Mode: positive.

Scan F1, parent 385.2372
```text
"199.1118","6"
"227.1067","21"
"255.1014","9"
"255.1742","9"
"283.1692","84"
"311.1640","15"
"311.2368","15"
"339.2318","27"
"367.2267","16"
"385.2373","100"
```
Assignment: Ion formula C24H33O4+; adduct and structure open. Elutes at 879 s.
Peaks: 199.1118 C14H15O+ (loss of C10H18O3); 227.1067 C15H15O2+ (loss of C9H18O2); 255.1014 C16H15O3+ (loss of C8H18O); 255.1742 C18H23O+ (loss of C6H10O3); 283.1692 C19H23O2+ (loss of C5H10O2); 311.1640 C20H23O3+ (loss of C4H10O); 311.2368 C22H31O+ (loss of C2H2O3); 339.2318 C23H31O2+ (loss of CH2O2); 367.2267 C24H31O3+ (loss of H2O); 385.2373 precursor

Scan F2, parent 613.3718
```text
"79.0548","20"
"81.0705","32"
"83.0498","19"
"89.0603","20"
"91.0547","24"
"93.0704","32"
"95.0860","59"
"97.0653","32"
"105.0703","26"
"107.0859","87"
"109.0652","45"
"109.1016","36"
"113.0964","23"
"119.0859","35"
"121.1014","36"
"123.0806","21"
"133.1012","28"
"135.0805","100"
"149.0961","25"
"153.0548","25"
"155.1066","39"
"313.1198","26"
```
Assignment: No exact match. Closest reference: carbenoxolone, CC1(C(=O)O)CCC2(C)CCC3(C)C(=CC(=O)C4C5(C)CCC(OC(=O)CCC(=O)O)C(C)(C)C5CCC43C)C2C1 ([M+H]+ 571.3629), shifted by +42.0106 (+C2H2O). Formula C36H52O8, [M+H]+. The link is tentative. Elutes at 848 s.
Peaks: 79.0548 C6H7+; 81.0705 C6H9+; 83.0498 C5H7O+; 91.0547 C7H7+; 93.0704 C7H9+; 95.0860 C7H11+; 97.0653 C6H9O+; 105.0703 C8H9+; 107.0859 C8H11+; 109.0652 C7H9O+; 109.1016 C8H13+; 119.0859 C9H11+; 121.1014 C9H13+; 123.0806 C8H11O+; 133.1012 C10H13+; 135.0805 C9H11O+; 149.0961 C10H13O+

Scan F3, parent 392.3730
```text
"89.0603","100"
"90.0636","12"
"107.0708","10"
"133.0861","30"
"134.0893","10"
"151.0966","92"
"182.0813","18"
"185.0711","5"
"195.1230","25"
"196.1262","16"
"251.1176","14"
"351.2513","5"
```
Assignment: C22H50NO4+; most likely C22H46O4 as [M+NH4]+. No structure assigned. Class: Organooxygen compounds. Elutes at 853 s.
Possible structures for C22H46O4 [M+NH4]+ (probability): 2-[2-(2-hexadecoxyethoxy)ethoxy]ethanol, CCCCCCCCCCCCCCCCOCCOCCOCCO (50%); other (50%)
Peaks: 107.0708 C4H11O3+; 151.0966 C6H15O4+

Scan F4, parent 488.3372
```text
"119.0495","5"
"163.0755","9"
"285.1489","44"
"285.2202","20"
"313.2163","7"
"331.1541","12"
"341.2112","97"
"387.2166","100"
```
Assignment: Precursor ion composition C29H46NO5+; no structure assigned. Elutes at 867 s.
Peaks: 119.0495 C8H7O+; 163.0755 C10H11O2+; 285.1489 C18H21O3+; 313.2163 C21H29O2+ (loss of C8H17NO3); 331.1541 C19H23O5+ (loss of C10H23N); 341.2112 C22H29O3+ (loss of C7H17NO2); 387.2166 C23H31O5+ (loss of C6H15N)

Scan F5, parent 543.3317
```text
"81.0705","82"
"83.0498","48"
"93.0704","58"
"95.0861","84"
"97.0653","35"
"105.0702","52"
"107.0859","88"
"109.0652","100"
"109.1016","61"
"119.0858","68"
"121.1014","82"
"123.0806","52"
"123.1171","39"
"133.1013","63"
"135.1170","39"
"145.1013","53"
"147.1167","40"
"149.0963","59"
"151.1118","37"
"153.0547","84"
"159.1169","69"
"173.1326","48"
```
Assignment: Level 3: related to the [M+H]+ ion of carbenoxolone, CC1(C(=O)O)CCC2(C)CCC3(C)C(=CC(=O)C4C5(C)CCC(OC(=O)CCC(=O)O)C(C)(C)C5CCC43C)C2C1, with -C2H4 (-28.0313 Da). That gives C32H46O7 ([M+H]+). Treat the relationship as a lead only. Elutes at 851 s.
Peaks: 81.0705 C6H9+; 83.0498 C5H7O+; 93.0704 C7H9+; 95.0861 C7H11+; 105.0702 C8H9+; 107.0859 C8H11+; 109.0652 C7H9O+; 109.1016 C8H13+; 119.0858 C9H11+; 121.1014 C9H13+; 123.0806 C8H11O+; 123.1171 C9H15+; 133.1013 C10H13+; 135.1170 C10H15+; 145.1013 C11H13+; 147.1167 C11H15+; 149.0963 C10H13O+; 159.1169 C12H15+; 173.1326 C13H17+

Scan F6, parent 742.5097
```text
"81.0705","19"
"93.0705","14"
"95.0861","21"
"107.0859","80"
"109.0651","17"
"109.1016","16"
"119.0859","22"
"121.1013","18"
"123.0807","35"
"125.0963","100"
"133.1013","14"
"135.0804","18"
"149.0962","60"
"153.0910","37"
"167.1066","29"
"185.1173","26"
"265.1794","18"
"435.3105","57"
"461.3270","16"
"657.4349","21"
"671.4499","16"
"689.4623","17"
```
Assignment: [M+NH4]+ of C40H68O11: Nigericin, COC1CC(CC2CCC(C)C(C(C)C(=O)O)O2)OC2(OC(C)(C3CCC(C)(C4OC(C5OC(O)(CO)C(C)CC5C)CC4C)O3)CC2C)C1C, or an isomer much like it. Elutes at 878 s.
Possible structures for C40H68O11 [M+NH4]+ (probability): Nigericin, COC1CC(CC2CCC(C)C(C(C)C(=O)O)O2)OC2(OC(C)(C3CCC(C)(C4OC(C5OC(O)(CO)C(C)CC5C)CC4C)O3)CC2C)C1C (20%); Abierixin, COC1CC(CC(O)CCC(C)C=C(C)C(=O)O)OC2(OC(C)(C3CCC(C)(C4OC(C5OC(O)(CO)C(C)CC5C)CC4C)O3)CC2C)C1C (6%); COC(=O)C(C)C1OC(CC2CC(O)C(C)C3(O2)OC(C)(C2CCC(C)(C4OC(C5OC(O)(CO)C(C)CC5C)CC4C)O2)CC3C)CCC1C (in silico) (4%); other (70%)
Peaks: 81.0705 C6H9+; 93.0705 C7H9+; 95.0861 C7H11+; 107.0859 C8H11+; 109.0651 C7H9O+; 109.1016 C8H13+; 119.0859 C9H11+; 121.1013 C9H13+; 123.0807 C8H11O+; 125.0963 C8H13O+; 133.1013 C10H13+; 135.0804 C9H11O+; 149.0962 C10H13O+; 153.0910 C9H13O2+; 167.1066 C10H15O2+; 185.1173 C10H17O3+; 435.3105 C26H43O5+; 461.3270 C28H45O5+; 689.4623 C40H65O9+ (loss of 2 H2O + NH3)

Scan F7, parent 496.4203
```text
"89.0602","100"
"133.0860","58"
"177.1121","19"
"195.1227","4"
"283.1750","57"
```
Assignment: C26H58NO7+; most likely C26H54O7 as [M+NH4]+. No structure assigned. Elutes at 840 s.
Possible structures for C26H54O7 [M+NH4]+ (probability): 3,6,9,12,15,18-Hexaoxadotriacontan-1-ol, CCCCCCCCCCCCCCOCCOCCOCCOCCOCCOCCO (30%); CCCCCCCCCCCCC(C)OCCOCCOCCOCCOCCOCCO (in silico) (7%); other (63%)
Peaks: 195.1227 C8H19O5+; 283.1750 C12H27O7+

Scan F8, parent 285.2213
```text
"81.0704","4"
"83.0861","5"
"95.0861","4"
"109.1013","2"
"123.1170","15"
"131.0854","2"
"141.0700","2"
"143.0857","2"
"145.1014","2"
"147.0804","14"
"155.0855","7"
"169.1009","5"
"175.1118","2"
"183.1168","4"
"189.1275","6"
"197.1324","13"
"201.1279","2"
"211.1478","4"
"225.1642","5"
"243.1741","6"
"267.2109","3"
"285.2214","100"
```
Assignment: C20H29O+; most likely C20H28O as [M+H]+. No structure assigned. Elutes at 837 s.
Possible structures for C20H28O [M+H]+ (probability): 7-Dehydroabietanone, CC(C)c1ccc2c(c1)C(=O)CC1C(C)(C)CCCC21C (49%); other (51%)
Peaks: 81.0704 C6H9+; 83.0861 C6H11+; 95.0861 C7H11+ (loss of C13H18O); 109.1013 C8H13+ (loss of C12H16O); 123.1170 C9H15+ (loss of C11H14O); 131.0854 C10H11+ (loss of C10H18O); 141.0700 C11H9+ (loss of C9H20O); 143.0857 C11H11+ (loss of C9H18O); 145.1014 C11H13+ (loss of C9H16O); 147.0804 C10H11O+ (loss of C10H18); 155.0855 C12H11+ (loss of C8H18O); 169.1009 C13H13+ (loss of C7H16O); 175.1118 C12H15O+ (loss of C8H14); 183.1168 C14H15+ (loss of C6H14O); 189.1275 C13H17O+ (loss of C7H12); 197.1324 C15H17+ (loss of C5H12O); 201.1279 C14H17O+ (loss of C6H12); 211.1478 C16H19+ (loss of C4H10O); 225.1642 C17H21+ (loss of C3H8O); 243.1741 C17H23O+ (loss of C3H6); 267.2109 C20H27+ (loss of H2O); 285.2214 precursor

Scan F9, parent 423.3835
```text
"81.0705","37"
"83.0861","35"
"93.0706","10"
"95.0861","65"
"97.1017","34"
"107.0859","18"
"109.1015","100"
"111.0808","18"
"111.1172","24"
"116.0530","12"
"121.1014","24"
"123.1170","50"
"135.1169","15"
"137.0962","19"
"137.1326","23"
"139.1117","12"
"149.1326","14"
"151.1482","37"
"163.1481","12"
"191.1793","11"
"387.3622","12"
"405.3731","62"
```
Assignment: Ion formula probably C27H51O3+. Elutes at 866 s.
Peaks: 81.0705 C6H9+; 83.0861 C6H11+; 93.0706 C7H9+; 95.0861 C7H11+; 97.1017 C7H13+; 107.0859 C8H11+; 109.1015 C8H13+; 111.0808 C7H11O+; 111.1172 C8H15+; 121.1014 C9H13+; 123.1170 C9H15+; 135.1169 C10H15+; 137.0962 C9H13O+; 137.1326 C10H17+; 139.1117 C9H15O+; 149.1326 C11H17+; 151.1482 C11H19+; 163.1481 C12H19+; 191.1793 C14H23+; 387.3622 C27H47O+ (loss of 2 H2O); 405.3731 C27H49O2+ (loss of H2O)

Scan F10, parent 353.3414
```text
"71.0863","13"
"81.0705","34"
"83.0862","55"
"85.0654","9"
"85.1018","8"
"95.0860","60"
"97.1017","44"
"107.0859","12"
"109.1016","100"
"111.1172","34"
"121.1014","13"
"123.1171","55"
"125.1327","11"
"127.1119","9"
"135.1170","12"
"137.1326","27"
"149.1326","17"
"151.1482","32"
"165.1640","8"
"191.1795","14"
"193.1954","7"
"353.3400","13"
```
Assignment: Level 3: related to FA 22:1, with +CH2 (+14.0157 Da). So [M+H]+ of C23H44O2. Probably one more CH2 (methylated form or homolog); the site is not known. The scaffold is a hypothesis. Elutes at 855 s.
Peaks: 71.0863 C5H11+; 81.0705 C6H9+; 83.0862 C6H11+; 85.0654 C5H9O+; 85.1018 C6H13+; 95.0860 C7H11+; 97.1017 C7H13+; 107.0859 C8H11+; 109.1016 C8H13+; 111.1172 C8H15+; 121.1014 C9H13+; 123.1171 C9H15+; 125.1327 C9H17+; 127.1119 C8H15O+; 135.1170 C10H15+; 137.1326 C10H17+; 149.1326 C11H17+; 151.1482 C11H19+; 165.1640 C12H21+ (loss of C11H24O2); 191.1795 C14H23+ (loss of C9H22O2); 353.3400 precursor

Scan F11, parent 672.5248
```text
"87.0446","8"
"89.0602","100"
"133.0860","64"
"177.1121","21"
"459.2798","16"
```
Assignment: C34H74NO11+; most likely C34H70O11 as [M+NH4]+. No structure assigned. Elutes at 843 s.
Possible structures for C34H70O11 [M+NH4]+ (probability): CCCCCCCCCCCCCCOCCOCCOCCOCCOCCOCCOCCOCCOCCOCCO (28%); CCCCCCCCCCCCC(C)OCCOCCOCCOCCOCCOCCOCCOCCOCCOCCO (in silico) (5%); other (67%)
Peaks: 87.0446 C4H7O2+; 89.0602 C4H9O2+; 133.0860 C6H13O3+; 177.1121 C8H17O4+; 459.2798 C20H43O11+

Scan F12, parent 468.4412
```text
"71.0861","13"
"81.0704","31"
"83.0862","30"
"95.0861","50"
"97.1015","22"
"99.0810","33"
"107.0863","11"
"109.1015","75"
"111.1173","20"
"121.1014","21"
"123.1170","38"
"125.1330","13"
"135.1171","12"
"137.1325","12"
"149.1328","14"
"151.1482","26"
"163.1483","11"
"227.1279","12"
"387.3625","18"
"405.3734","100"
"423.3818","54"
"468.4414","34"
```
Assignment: Ion formula C29H58NO3+; adduct and structure open. Elutes at 865 s.
Peaks: 71.0861 C5H11+; 81.0704 C6H9+; 83.0862 C6H11+; 95.0861 C7H11+; 97.1015 C7H13+; 99.0810 C6H11O+; 107.0863 C8H11+; 109.1015 C8H13+; 111.1173 C8H15+; 121.1014 C9H13+; 123.1170 C9H15+; 125.1330 C9H17+; 135.1171 C10H15+; 137.1325 C10H17+; 149.1328 C11H17+; 151.1482 C11H19+; 163.1483 C12H19+; 387.3625 C27H47O+ (loss of C2H11NO2); 405.3734 C27H49O2+ (loss of C2H9NO); 468.4414 precursor

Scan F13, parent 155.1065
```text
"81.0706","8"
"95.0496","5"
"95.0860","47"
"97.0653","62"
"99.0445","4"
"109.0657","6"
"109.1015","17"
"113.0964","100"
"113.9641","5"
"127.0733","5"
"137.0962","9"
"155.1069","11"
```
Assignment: Ion formula C9H15O2+; adduct and structure open. Elutes at 861 s.
Peaks: 81.0706 C6H9+ (loss of C3H6O2); 95.0496 C6H7O+ (loss of C3H8O); 95.0860 C7H11+ (loss of C2H4O2); 97.0653 C6H9O+ (loss of C3H6O); 99.0445 C5H7O2+ (loss of C4H8); 109.0657 C7H9O+ (loss of C2H6O); 109.1015 C8H13+ (loss of CH2O2); 113.0964 C7H13O+ (loss of C2H2O); 137.0962 C9H13O+ (loss of H2O); 155.1069 precursor

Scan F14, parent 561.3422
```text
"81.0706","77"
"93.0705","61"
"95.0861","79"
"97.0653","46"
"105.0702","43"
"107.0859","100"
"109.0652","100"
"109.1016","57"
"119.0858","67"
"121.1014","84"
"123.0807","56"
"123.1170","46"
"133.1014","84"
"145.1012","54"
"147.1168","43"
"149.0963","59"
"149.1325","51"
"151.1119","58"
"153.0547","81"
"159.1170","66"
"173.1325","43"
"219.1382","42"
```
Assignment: Ion formula C32H49O8+; adduct and structure open. Elutes at 876 s.
Peaks: 81.0706 C6H9+; 93.0705 C7H9+; 95.0861 C7H11+; 97.0653 C6H9O+; 105.0702 C8H9+; 107.0859 C8H11+; 109.0652 C7H9O+; 109.1016 C8H13+; 119.0858 C9H11+; 121.1014 C9H13+; 123.0807 C8H11O+; 123.1170 C9H15+; 133.1014 C10H13+; 145.1012 C11H13+; 147.1168 C11H15+; 149.0963 C10H13O+; 149.1325 C11H17+; 151.1119 C10H15O+; 153.0547 C8H9O3+; 159.1170 C12H15+; 173.1325 C13H17+; 219.1382 C14H19O2+

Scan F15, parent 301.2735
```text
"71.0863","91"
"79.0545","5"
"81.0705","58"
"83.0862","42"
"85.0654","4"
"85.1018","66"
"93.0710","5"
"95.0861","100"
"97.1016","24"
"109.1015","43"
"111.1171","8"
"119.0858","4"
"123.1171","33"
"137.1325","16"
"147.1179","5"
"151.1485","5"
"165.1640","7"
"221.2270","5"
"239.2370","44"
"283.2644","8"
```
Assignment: C18H37O3+; most likely C18H36O3 as [M+H]+. No structure assigned. Elutes at 872 s.
Possible structures for C18H36O3 [M+H]+ (probability): 2-Hydroxyethyl palmitate, CCCCCCCCCCCCCCCC(=O)OCCO (50%); 2-hydroxypropyl pentadecanoate, CCCCCCCCCCCCCCC(=O)OCC(C)O (4%); other (46%)
Peaks: 71.0863 C5H11+; 79.0545 C6H7+; 81.0705 C6H9+; 83.0862 C6H11+; 85.0654 C5H9O+; 85.1018 C6H13+; 93.0710 C7H9+; 95.0861 C7H11+; 97.1016 C7H13+; 109.1015 C8H13+ (loss of C10H24O3); 111.1171 C8H15+ (loss of C10H22O3); 119.0858 C9H11+ (loss of C9H26O3); 123.1171 C9H15+ (loss of C9H22O3); 137.1325 C10H17+ (loss of C8H20O3); 147.1179 C11H15+ (loss of C7H22O3); 151.1485 C11H19+ (loss of C7H18O3); 165.1640 C12H21+ (loss of C6H16O3); 221.2270 C16H29+ (loss of C2H8O3); 239.2370 C16H31O+ (loss of C2H6O2); 283.2644 C18H35O2+ (loss of H2O)

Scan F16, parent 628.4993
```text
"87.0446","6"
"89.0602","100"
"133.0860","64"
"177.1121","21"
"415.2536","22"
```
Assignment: C32H70NO10+; most likely C32H66O10 as [M+NH4]+. No structure assigned. Elutes at 836 s.
Possible structures for C32H66O10 [M+NH4]+ (probability): CCCCCCCCCCCCCCOCCOCCOCCOCCOCCOCCOCCOCCOCCO (50%); other (50%)
Peaks: 87.0446 C4H7O2+; 89.0602 C4H9O2+; 133.0860 C6H13O3+; 177.1121 C8H17O4+; 415.2536 C18H39O10+

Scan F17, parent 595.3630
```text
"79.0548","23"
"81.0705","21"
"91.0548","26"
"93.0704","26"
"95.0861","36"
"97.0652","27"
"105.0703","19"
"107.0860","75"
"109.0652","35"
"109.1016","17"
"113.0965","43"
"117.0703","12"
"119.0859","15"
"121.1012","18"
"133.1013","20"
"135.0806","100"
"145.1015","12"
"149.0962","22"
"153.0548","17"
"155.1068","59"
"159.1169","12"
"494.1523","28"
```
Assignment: Ion formula probably C36H51O7+. This ion alone may not settle the call. Elutes at 877 s.
Peaks: 79.0548 C6H7+; 81.0705 C6H9+; 91.0548 C7H7+; 93.0704 C7H9+; 95.0861 C7H11+; 97.0652 C6H9O+; 105.0703 C8H9+; 107.0860 C8H11+; 109.0652 C7H9O+; 109.1016 C8H13+; 113.0965 C7H13O+; 117.0703 C9H9+; 119.0859 C9H11+; 121.1012 C9H13+; 133.1013 C10H13+; 135.0806 C9H11O+; 145.1015 C11H13+; 149.0962 C10H13O+; 153.0548 C8H9O3+; 155.1068 C9H15O2+; 159.1169 C12H15+

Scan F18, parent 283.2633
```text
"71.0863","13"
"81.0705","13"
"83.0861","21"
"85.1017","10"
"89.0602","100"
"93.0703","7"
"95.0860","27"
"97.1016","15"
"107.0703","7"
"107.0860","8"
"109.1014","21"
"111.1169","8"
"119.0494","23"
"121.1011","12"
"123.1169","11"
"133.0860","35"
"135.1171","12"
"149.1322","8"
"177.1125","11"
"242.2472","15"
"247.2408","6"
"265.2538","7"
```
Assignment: Ion formula C18H35O2+; adduct and structure open. Elutes at 843 s.
Peaks: 71.0863 C5H11+; 81.0705 C6H9+; 83.0861 C6H11+; 85.1017 C6H13+ (loss of C12H22O2); 93.0703 C7H9+ (loss of C11H26O2); 95.0860 C7H11+ (loss of C11H24O2); 97.1016 C7H13+ (loss of C11H22O2); 107.0860 C8H11+ (loss of C10H24O2); 109.1014 C8H13+ (loss of C10H22O2); 111.1169 C8H15+ (loss of C10H20O2); 121.1011 C9H13+ (loss of C9H22O2); 123.1169 C9H15+ (loss of C9H20O2); 135.1171 C10H15+ (loss of C8H20O2); 149.1322 C11H17+ (loss of C7H18O2); 265.2538 C18H33O+ (loss of H2O)

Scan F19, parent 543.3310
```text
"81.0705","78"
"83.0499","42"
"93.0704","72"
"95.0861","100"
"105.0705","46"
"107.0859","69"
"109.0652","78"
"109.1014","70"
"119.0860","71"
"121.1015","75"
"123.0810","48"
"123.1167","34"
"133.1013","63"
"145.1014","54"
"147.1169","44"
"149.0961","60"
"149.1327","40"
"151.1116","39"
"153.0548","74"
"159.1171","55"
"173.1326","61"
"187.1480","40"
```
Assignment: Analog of carbenoxolone (CC1(C(=O)O)CCC2(C)CCC3(C)C(=CC(=O)C4C5(C)CCC(OC(=O)CCC(=O)O)C(C)(C)C5CCC43C)C2C1); mass difference -28.0313, -C2H4. So [M+H]+ of C32H46O7. The link is tentative. Elutes at 826 s.
Peaks: 81.0705 C6H9+; 83.0499 C5H7O+; 93.0704 C7H9+; 95.0861 C7H11+; 105.0705 C8H9+; 107.0859 C8H11+; 109.0652 C7H9O+; 109.1014 C8H13+; 119.0860 C9H11+; 121.1015 C9H13+; 123.0810 C8H11O+; 123.1167 C9H15+; 133.1013 C10H13+; 145.1014 C11H13+; 147.1169 C11H15+; 149.0961 C10H13O+; 149.1327 C11H17+; 159.1171 C12H15+; 173.1326 C13H17+; 187.1480 C14H19+

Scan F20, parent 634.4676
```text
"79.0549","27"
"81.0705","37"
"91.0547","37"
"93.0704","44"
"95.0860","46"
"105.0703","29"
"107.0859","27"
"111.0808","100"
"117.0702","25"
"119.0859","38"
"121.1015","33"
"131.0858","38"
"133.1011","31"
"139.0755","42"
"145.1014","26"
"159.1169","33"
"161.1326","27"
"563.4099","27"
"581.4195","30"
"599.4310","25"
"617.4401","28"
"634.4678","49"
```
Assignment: C37H64NO7+; most likely C37H60O7 as [M+NH4]+. No structure assigned. Elutes at 870 s.
Peaks: 79.0549 C6H7+; 81.0705 C6H9+; 91.0547 C7H7+; 93.0704 C7H9+; 95.0860 C7H11+; 105.0703 C8H9+; 107.0859 C8H11+; 111.0808 C7H11O+; 117.0702 C9H9+; 119.0859 C9H11+; 121.1015 C9H13+; 131.0858 C10H11+; 133.1011 C10H13+; 139.0755 C8H11O2+; 145.1014 C11H13+; 159.1169 C12H15+; 161.1326 C12H17+; 563.4099 C37H55O4+ (loss of H9NO3); 581.4195 C37H57O5+ (loss of 2 H2O + NH3); 599.4310 C37H59O6+ (loss of H2O + NH3); 634.4678 precursor

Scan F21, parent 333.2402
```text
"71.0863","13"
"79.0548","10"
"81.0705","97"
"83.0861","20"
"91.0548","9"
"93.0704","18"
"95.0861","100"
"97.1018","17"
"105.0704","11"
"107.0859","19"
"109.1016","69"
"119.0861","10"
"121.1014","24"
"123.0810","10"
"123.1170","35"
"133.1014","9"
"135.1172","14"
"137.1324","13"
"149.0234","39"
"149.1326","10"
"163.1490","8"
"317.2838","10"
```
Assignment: Ion formula C19H34NaO3+; adduct and structure open. This ion alone may not settle the call. Elutes at 833 s.
Peaks: 71.0863 C5H11+; 79.0548 C6H7+; 81.0705 C6H9+; 83.0861 C6H11+; 91.0548 C7H7+; 93.0704 C7H9+; 95.0861 C7H11+; 97.1018 C7H13+; 105.0704 C8H9+; 107.0859 C8H11+; 109.1016 C8H13+; 119.0861 C9H11+; 121.1014 C9H13+; 123.0810 C8H11O+; 123.1170 C9H15+; 133.1014 C10H13+; 135.1172 C10H15+ (loss of C9H19NaO3); 137.1324 C10H17+ (loss of C9H17NaO3); 149.1326 C11H17+ (loss of C8H17NaO3); 163.1490 C12H19+ (loss of C7H15NaO3)

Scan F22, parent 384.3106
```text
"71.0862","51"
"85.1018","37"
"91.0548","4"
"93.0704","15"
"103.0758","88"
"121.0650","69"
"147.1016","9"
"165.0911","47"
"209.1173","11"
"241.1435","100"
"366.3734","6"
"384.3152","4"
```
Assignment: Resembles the [M+NH4]+ spectrum of MG 18:3 (m/z 370.2952); the precursor differs by +CH2. So [M+NH4]+ of C22H38O4. Reads as one more CH2 (methylated form or homolog). The link is tentative. Elutes at 820 s.
Peaks: 71.0862 C5H11+; 85.1018 C6H13+; 93.0704 C7H9+; 103.0758 C5H11O2+; 121.0650 C8H9O+; 147.1016 C7H15O3+; 165.0911 C10H13O2+; 209.1173 C12H17O3+ (loss of C10H25NO); 241.1435 C13H21O4+ (loss of C9H21N); 384.3152 precursor

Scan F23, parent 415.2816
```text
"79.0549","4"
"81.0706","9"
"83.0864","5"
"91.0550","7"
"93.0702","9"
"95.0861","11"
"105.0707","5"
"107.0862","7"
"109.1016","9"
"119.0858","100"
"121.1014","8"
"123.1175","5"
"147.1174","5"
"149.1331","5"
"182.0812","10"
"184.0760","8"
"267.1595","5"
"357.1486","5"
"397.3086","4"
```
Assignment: C24H40NaO4+; most likely C24H40O4 as [M+Na]+. No structure assigned. Elutes at 825 s.
Possible structures for C24H40O4 [M+Na]+ (probability): Deoxycholic acid, CC(CCC(=O)O)C1CCC2C3CCC4CC(O)CCC4(C)C3CC(O)C12C (17%); CC(CCC(=O)O)C1CCC2C3CCC4(O)CC(O)CCC4(C)C3CCC12C (7%); CC(CC(O)C(=O)O)C1CCC2C3CCC4CC(O)CCC4(C)C3CCC12C (6%); Hyodeoxycholic acid, CC(CCC(=O)O)C1CCC2C3CC(O)C4CC(O)CCC4(C)C3CCC12C (6%); ChenoDeoxyCholic acid, CC(CCC(=O)O)C1CCC2C3C(O)CC4CC(O)CCC4(C)C3CCC12C (5%); other (59%)
Peaks: 79.0549 C6H7+; 81.0706 C6H9+; 83.0864 C6H11+; 91.0550 C7H7+; 93.0702 C7H9+; 95.0861 C7H11+; 105.0707 C8H9+; 107.0862 C8H11+; 109.1016 C8H13+; 119.0858 C9H11+; 121.1014 C9H13+; 123.1175 C9H15+; 147.1174 C11H15+; 149.1331 C11H17+; 267.1595 C15H23O4+ (loss of C9H17Na)

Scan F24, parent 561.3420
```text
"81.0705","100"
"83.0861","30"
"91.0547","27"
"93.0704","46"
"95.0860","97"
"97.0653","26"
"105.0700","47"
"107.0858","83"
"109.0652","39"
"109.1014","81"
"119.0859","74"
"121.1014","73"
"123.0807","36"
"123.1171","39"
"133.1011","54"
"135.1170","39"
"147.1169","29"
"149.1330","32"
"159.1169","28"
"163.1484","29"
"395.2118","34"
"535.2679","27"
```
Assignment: Ion formula C32H49O8+; adduct and structure open. Elutes at 850 s.
Peaks: 81.0705 C6H9+; 83.0861 C6H11+; 91.0547 C7H7+; 93.0704 C7H9+; 95.0860 C7H11+; 97.0653 C6H9O+; 105.0700 C8H9+; 107.0858 C8H11+; 109.0652 C7H9O+; 109.1014 C8H13+; 119.0859 C9H11+; 121.1014 C9H13+; 123.0807 C8H11O+; 123.1171 C9H15+; 133.1011 C10H13+; 135.1170 C10H15+; 147.1169 C11H15+; 149.1330 C11H17+; 159.1169 C12H15+; 163.1484 C12H19+

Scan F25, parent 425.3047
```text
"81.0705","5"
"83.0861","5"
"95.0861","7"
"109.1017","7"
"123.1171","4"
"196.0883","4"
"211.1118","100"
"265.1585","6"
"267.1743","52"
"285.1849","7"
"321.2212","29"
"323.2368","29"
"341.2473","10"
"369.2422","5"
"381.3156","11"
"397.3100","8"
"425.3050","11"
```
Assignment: Ion formula probably C28H41O3+. Elutes at 863 s.
Peaks: 81.0705 C6H9+; 83.0861 C6H11+; 95.0861 C7H11+; 109.1017 C8H13+; 123.1171 C9H15+; 211.1118 C15H15O+; 265.1585 C19H21O+ (loss of C9H20O2); 267.1743 C19H23O+ (loss of C9H18O2); 285.1849 C19H25O2+ (loss of C9H16O); 321.2212 C23H29O+ (loss of C5H12O2); 323.2368 C23H31O+ (loss of C5H10O2); 341.2473 C23H33O2+ (loss of C5H8O); 369.2422 C24H33O3+ (loss of C4H8); 381.3156 C27H41O+ (loss of CO2); 397.3100 C27H41O2+ (loss of CO); 425.3050 precursor

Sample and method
Species named by the depositors: Streptomyces
Mass spectrometer: Q Exactive
Run details: extract: methanol
Data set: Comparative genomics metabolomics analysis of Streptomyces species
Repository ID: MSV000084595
